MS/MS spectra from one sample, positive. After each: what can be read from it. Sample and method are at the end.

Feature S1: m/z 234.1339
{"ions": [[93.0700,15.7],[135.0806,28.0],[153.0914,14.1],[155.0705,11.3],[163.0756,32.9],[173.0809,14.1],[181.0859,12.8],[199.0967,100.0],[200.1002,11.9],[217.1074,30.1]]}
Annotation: Composition C10H20NO5+; not identified further. It comes off at 71 s.

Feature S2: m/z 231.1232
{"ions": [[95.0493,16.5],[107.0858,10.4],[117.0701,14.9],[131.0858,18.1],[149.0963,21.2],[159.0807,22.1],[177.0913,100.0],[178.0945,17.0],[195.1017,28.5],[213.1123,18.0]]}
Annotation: C11H19O5+; most likely C11H18O5 as [M+H]+. No structure assigned. It comes off at 119 s.

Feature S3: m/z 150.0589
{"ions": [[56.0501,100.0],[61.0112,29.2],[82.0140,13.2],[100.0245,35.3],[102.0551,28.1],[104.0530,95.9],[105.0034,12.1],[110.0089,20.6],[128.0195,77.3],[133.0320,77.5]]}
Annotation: Methionine, CSCCC(N)C(=O)O; C5H11NO2S, [M+H]+. No standard was run. It comes off at 17 s.
Candidates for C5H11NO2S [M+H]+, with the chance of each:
0.94 Methionine, CSCCC(N)C(=O)O
0.06 none of these

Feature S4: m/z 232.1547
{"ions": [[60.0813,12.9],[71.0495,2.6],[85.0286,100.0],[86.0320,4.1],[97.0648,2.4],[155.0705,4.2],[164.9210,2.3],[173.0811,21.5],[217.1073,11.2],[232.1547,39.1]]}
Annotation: CAR 4:0, C11H21NO4, [M+H]+ (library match). Branching and the place of the chain on the backbone are not determined. It comes off at 43 s.

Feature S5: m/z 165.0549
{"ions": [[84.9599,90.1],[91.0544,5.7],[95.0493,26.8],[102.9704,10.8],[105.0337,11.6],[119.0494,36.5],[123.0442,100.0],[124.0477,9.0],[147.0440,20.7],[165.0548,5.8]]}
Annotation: Composition C9H9O3+; not identified further. It comes off at 22 s.

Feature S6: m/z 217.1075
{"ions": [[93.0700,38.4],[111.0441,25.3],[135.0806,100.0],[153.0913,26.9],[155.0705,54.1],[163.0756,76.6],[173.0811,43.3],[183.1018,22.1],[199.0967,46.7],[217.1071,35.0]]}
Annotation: Composition C10H17O5+; not identified further. It comes off at 70 s.

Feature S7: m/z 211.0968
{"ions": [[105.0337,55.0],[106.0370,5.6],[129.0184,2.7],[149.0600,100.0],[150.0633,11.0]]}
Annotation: C11H15O4+; most likely C11H14O4 as [M+H]+. No structure assigned. It comes off at 25 s.
Candidates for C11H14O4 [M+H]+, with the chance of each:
0.57 2-(2-Hydroxyethoxy)ethyl benzoate, O=C(OCCOCCO)c1ccccc1
0.43 none of these

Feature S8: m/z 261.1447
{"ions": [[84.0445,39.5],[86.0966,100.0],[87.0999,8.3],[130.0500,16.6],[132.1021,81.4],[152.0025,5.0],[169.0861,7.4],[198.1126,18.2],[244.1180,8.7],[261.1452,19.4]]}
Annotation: gamma-Glutamylleucine, C11H20N2O5, [M+H]+, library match (level 2). SMILES CC(C)CC(N=C(O)CCC(N)C(=O)O)C(=O)O Regioisomers cannot be ruled out by MS2. It comes off at 68 s.

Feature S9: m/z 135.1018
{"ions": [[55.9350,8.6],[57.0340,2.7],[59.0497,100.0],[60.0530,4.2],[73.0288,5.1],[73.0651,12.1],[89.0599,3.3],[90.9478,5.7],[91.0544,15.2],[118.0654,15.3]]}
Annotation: C6H15O3+; most likely C6H14O3 as [M+H]+. No structure assigned. Class: Organooxygen compounds. It comes off at 37 s.
Candidates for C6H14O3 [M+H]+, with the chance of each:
0.44 Diglyme, COCCOCCOC
0.04 poly(propylene glycol) macromolecule, CC(O)COC(C)CO
0.52 none of these

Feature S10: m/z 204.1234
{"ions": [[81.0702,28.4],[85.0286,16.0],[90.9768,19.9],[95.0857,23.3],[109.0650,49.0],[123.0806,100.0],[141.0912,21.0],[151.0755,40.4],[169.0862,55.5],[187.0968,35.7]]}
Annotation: Composition C9H18NO4+; not identified further. It comes off at 110 s.

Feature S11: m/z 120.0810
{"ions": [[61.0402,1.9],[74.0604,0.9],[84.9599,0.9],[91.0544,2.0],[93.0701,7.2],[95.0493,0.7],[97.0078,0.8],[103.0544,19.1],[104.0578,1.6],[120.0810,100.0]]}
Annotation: Composition C8H10N+; not identified further. It comes off at 30 s.

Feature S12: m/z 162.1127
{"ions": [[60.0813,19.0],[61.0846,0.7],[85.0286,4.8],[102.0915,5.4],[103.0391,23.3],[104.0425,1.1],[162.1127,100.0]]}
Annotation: Composition C7H16NO3+; not identified further. It comes off at 16 s.

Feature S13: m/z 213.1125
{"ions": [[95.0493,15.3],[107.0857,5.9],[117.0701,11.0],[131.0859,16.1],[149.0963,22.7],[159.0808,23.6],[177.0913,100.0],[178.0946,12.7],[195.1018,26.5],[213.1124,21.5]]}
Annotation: Composition C11H17O4+; not identified further. It comes off at 120 s.

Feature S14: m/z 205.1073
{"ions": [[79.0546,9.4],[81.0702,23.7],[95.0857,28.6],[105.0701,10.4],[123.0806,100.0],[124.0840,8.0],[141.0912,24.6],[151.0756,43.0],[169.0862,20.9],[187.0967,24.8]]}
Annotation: C9H17O5+; most likely C9H16O5 as [M+H]+. No structure assigned. It comes off at 103 s.

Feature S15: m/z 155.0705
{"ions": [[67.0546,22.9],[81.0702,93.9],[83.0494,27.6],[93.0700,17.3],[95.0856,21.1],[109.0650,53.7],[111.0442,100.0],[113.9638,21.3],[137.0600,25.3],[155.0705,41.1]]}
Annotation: Composition C8H11O3+; not identified further. It comes off at 81 s.

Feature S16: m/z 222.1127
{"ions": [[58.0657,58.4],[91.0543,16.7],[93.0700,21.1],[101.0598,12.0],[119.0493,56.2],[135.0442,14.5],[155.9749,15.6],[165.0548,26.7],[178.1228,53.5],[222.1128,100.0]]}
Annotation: Composition C12H16NO3+; not identified further. It comes off at 10 s.

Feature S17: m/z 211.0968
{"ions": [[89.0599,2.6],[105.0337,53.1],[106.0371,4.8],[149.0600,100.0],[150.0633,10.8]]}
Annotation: C11H15O4+; most likely C11H14O4 as [M+H]+. No structure assigned. It comes off at 46 s.
Candidates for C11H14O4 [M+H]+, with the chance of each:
0.57 2-(2-Hydroxyethoxy)ethyl benzoate, O=C(OCCOCCO)c1ccccc1
0.43 none of these

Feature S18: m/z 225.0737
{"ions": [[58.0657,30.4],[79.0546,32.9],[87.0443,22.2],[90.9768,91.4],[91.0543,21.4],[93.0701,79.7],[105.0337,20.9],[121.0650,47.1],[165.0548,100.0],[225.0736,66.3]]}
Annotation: Composition C9H14NaO5+; not identified further. This ion alone may not settle the call. It comes off at 42 s.

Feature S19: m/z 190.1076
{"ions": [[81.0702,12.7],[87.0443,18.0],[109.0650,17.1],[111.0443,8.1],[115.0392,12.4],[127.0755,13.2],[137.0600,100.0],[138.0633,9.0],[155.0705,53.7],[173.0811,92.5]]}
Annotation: Composition C8H16NO4+; not identified further. It comes off at 81 s.

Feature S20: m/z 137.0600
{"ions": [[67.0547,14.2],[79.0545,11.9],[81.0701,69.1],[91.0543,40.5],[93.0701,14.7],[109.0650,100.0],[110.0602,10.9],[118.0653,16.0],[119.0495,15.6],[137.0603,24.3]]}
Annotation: Composition C8H9O2+; not identified further. It comes off at 83 s.

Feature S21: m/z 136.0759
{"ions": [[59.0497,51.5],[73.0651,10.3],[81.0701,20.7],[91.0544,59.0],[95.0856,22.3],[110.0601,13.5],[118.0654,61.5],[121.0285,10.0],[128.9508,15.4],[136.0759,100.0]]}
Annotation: Composition C8H10NO+; not identified further. It comes off at 29 s.

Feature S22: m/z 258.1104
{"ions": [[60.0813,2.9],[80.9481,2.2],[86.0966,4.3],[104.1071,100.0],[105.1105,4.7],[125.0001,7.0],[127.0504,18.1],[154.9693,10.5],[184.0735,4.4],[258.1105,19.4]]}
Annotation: Composition C8H21NO6P+; not identified further. Class: Glycerophospholipids. It comes off at 19 s.

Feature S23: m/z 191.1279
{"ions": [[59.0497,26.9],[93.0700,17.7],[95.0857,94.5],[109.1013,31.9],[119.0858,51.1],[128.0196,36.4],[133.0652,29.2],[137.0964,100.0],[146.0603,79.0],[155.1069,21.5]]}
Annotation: C9H19O4+; most likely C9H18O4 as [M+H]+. No structure assigned. It comes off at 107 s.

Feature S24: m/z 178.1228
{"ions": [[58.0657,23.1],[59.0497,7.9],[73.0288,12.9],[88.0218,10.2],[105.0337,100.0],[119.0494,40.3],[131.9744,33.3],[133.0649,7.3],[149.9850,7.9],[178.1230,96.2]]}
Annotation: Composition C11H16NO+; not identified further. It comes off at 55 s.
Candidates, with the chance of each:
0.30 trimethyl(phenacyl)azanium, C[N+](C)(C)CC(=O)c1ccccc1 as [M]+
0.12 Rebemide, CCN(CC)C(=O)c1ccccc1 as [M+H]+
0.58 none of these

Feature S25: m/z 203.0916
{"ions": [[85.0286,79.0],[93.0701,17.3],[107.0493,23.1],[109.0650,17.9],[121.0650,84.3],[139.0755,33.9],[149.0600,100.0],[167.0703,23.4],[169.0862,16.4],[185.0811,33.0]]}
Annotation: Composition C9H15O5+; not identified further. It comes off at 38 s.

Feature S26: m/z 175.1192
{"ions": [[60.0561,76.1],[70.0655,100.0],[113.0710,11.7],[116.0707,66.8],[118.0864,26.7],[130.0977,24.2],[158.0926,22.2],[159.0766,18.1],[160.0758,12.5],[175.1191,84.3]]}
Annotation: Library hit: Arginine; C6H14N4O2; [M+H]+; N=C(N)NCCCC(N)C(=O)O. It comes off at 15 s.

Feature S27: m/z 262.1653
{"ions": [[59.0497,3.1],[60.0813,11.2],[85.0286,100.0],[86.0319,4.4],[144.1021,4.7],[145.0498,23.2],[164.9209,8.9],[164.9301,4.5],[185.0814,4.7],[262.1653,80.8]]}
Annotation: Level 3: CAR 5:0;O | C12H23NO5 | [M+H]+. It comes off at 25 s.

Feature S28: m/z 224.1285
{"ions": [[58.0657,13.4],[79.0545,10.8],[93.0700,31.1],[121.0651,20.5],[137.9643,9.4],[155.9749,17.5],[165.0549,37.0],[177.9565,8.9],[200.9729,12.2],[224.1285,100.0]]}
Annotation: Composition C12H18NO3+; not identified further. It comes off at 5 s.

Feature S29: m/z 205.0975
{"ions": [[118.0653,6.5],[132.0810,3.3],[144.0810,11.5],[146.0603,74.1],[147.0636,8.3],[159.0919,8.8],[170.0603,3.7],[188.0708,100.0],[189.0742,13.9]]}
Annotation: C11H12N2O2, seen as [M+H]+. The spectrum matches Tryptophan, NC(Cc1c[nH]c2ccccc12)C(=O)O (MSI level 2). The spectrum does not separate it from O=C(O)CNCc1c[nH]c2ccccc12. It comes off at 54 s.

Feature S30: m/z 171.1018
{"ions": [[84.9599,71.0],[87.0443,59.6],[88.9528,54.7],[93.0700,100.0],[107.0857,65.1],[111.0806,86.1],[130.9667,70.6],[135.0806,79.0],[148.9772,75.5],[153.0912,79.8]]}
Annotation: Composition C9H15O3+; not identified further. It comes off at 102 s.

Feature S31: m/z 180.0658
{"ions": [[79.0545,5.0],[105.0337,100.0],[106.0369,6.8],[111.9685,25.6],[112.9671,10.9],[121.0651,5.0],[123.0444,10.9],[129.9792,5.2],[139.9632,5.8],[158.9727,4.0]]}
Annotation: Composition C9H10NO3+; not identified further. It comes off at 105 s.

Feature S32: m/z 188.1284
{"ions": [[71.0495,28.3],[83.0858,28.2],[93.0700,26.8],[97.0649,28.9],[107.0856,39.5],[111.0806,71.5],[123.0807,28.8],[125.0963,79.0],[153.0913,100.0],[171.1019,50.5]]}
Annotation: Composition C9H18NO3+; not identified further. It comes off at 113 s.

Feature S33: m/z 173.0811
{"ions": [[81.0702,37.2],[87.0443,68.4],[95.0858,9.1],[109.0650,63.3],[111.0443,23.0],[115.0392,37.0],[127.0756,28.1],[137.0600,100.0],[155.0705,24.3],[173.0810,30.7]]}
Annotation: Composition C8H13O4+; not identified further. It comes off at 82 s.

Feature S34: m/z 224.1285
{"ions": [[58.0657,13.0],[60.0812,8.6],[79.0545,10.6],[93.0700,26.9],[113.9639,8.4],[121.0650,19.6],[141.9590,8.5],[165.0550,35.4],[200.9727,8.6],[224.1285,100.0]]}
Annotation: Composition C12H18NO3+; not identified further. It comes off at 35 s.

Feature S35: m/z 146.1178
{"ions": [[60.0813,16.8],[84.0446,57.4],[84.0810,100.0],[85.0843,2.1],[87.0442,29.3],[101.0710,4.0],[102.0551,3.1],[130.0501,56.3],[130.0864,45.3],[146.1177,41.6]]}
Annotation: Composition C7H16NO2+; not identified further. It comes off at 16 s.

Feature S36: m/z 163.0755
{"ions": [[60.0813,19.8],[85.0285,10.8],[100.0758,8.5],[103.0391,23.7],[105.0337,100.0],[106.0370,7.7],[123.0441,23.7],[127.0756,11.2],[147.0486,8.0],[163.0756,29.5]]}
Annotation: C10H11O2+; most likely C10H10O2 as [M+H]+. No structure assigned. It comes off at 23 s.
Candidates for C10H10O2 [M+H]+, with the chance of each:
0.13 Benzoylacetone, CC(=O)CC(=O)c1ccccc1
0.11 Allyl benzoate, C=CCOC(=O)c1ccccc1
0.76 none of these

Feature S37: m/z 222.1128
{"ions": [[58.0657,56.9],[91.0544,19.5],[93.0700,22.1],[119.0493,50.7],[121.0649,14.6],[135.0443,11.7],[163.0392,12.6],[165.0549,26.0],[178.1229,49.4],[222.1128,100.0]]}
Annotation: Composition C12H16NO3+; not identified further. It comes off at 75 s.

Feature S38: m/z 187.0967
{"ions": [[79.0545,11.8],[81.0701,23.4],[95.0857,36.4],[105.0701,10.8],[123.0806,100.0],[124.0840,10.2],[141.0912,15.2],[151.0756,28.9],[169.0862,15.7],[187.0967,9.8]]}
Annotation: Composition C9H15O4+; not identified further. It comes off at 101 s.

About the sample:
Sample origin: Mus musculus
MS platform: Q Exactive
Preparation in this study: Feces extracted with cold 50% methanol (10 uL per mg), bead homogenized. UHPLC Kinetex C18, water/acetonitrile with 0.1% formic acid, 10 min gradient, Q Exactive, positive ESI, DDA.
Material: serum
Method: C18 positive mode DDA Q Exactive
Study: Maternal Infant Mouse Antibiotics
